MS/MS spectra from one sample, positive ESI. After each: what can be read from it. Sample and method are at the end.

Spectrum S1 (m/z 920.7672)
95.0853 45 C7H11+
121.1011 30 C9H13+
133.1010 27 C10H13+
263.2376 26
337.2733 39 C21H37O3+
599.5021 49 C39H67O4+
600.5060 41
623.5049 29
624.5071 28
904.7452 100
Assignment: [M+NH4]+ of TG 56:8, C59H98O6 (rule-based lipid annotation). It comes off at 1594 s.

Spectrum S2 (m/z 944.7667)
91.0538 60 C7H7+
95.0851 63 C7H11+
105.0696 50 C8H9+
119.0853 64 C9H11+
121.1009 47 C9H13+
131.0853 46 C10H11+
133.1010 66 C10H13+
203.1792 76 C15H23+
337.2734 100 C21H37O3+
623.5029 77 C41H67O4+
Assignment: triacylglycerol; TG 58:10; C61H98O6; [M+NH4]+. Sum composition; the individual chains are not resolved. It comes off at 1587 s.

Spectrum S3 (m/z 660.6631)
252.2681 12 C17H34N+
264.2681 100 C18H34N+
278.2840 3
280.2994 9 C19H38N+
282.2788 19 C18H36NO+
292.2994 71 C20H38N+
310.3098 14 C20H40NO+
396.4191 2
642.6548 3
660.6678 4 C44H86NO2+ (precursor)
Assignment: Fragments are those of a ceramide. Mass fits Cer 44:1;O2, C44H87NO3, as [M+H-H2O]+. It comes off at 1559 s.

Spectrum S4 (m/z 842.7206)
95.0852 51 C7H11+
109.1010 36 C8H13+
121.1010 44 C9H13+
135.1167 31 C10H15+
545.4562 81 C35H61O4+
547.4716 100 C35H63O4+
549.4871 55 C35H65O4+
571.4721 44 C37H63O4+
597.4874 39 C39H65O4+
599.5023 35 C39H67O4+
Assignment: Lipid: TG 50:5 (C53H92O6, [M+NH4]+). It comes off at 1583 s.

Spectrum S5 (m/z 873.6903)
571.4718 13 C37H63O4+
572.4744 3
573.4870 9 C37H65O4+
593.4537 16
594.4573 4
595.4691 11
597.4866 7 C39H65O4+
619.4688 11
621.4850 4
873.6926 100 C55H94NaO6+ (precursor)
Assignment: Likely formula C55H94O6 ([M+Na]+, ion C55H94NaO6+). Class: Glycerolipids. (p = 0.98). It comes off at 1576 s.

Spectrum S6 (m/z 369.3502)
95.0852 6 C7H11+
109.1009 7 C8H13+
135.1168 10 C10H15+
147.1167 12 C11H15+
149.1324 7 C11H17+
161.1323 14 C12H17+
175.1480 7 C13H19+
189.1638 6 C14H21+
243.2104 7 C18H27+
369.3519 100 C27H45+ (precursor)
Assignment: Ion formula C27H45+; adduct and structure open. Class: Steroids and steroid derivatives. (p = 1.00). It comes off at 1541 s.

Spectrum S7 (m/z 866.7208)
95.0851 92 C7H11+
109.1009 62 C8H13+
121.1009 85 C9H13+
337.2733 76 C21H37O3+
545.4557 67 C35H61O4+
547.4713 100 C35H63O4+
569.4559 88 C37H61O4+
571.4714 63 C37H63O4+
573.4868 63 C37H65O4+
599.5024 72 C39H67O4+
Assignment: triacylglycerol; TG 52:7; C55H92O6; [M+NH4]+. It comes off at 1564 s.

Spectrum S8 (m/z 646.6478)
252.2686 2
264.2686 17 C18H34N+
266.2843 13 C18H36N+
278.2838 100 C19H36N+
279.2873 10
282.2787 3
296.2945 22 C19H38NO+
297.2978 2
368.3888 3
646.6508 2 C43H84NO2+ (precursor)
Assignment: Ion formula C43H84NO2+; adduct and structure open. Class: Sphingolipids. (p = 0.99). It comes off at 1524 s.

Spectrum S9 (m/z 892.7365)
93.0695 41 C7H9+
95.0851 49 C7H11+
107.0852 31 C8H11+
121.1010 47 C9H13+
135.1167 33 C10H15+
163.1479 37 C12H19+
337.2735 44 C21H37O3+
595.4719 51 C39H63O4+
597.4868 100 C39H65O4+
599.5024 37 C39H67O4+
Assignment: Lipid: TG 54:8 (C57H94O6, [M+NH4]+). It comes off at 1564 s.

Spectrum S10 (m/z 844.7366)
95.0851 16 C7H11+
109.1008 11 C8H13+
121.1009 14 C9H13+
135.1166 13 C10H15+
237.2209 19 C16H29O+
263.2367 12 C18H31O+
545.4551 12 C35H61O4+
547.4711 80 C35H63O4+
573.4867 100 C37H65O4+
601.5185 12 C39H69O4+
Assignment: triacylglycerol; TG 50:4; C53H94O6; [M+NH4]+. Only the total of carbons and double bonds is known. It comes off at 1596 s.

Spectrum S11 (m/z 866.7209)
93.0695 34 C7H9+
95.0852 49 C7H11+
109.1009 31 C8H13+
121.1010 51 C9H13+
135.1167 38 C10H15+
161.1323 37 C12H17+
569.4563 61 C37H61O4+
571.4719 100 C37H63O4+
573.4872 65 C37H65O4+
595.4720 48 C39H63O4+
Assignment: [M+NH4]+ of TG 52:7, C55H92O6 (rule-based lipid annotation). It comes off at 1553 s.

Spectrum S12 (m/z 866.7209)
545.4821 3
567.4394 3
569.4653 16
571.4831 29
573.5060 29 C34H69O6+
595.4741 21
597.5136 9
599.5337 3
831.7524 8
849.7134 100
Assignment: Lipid: TG 52:7 (C55H92O6, [M+NH4]+). It comes off at 1554 s.

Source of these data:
Organism or sample type: Homo sapiens
Acquired on: LTQ Velos ETD
Run details: method: LC-MS/MS lipidomics, positive mode; clinical group: undiagnosed disease network participant (proband or relative); material: blood plasma
Data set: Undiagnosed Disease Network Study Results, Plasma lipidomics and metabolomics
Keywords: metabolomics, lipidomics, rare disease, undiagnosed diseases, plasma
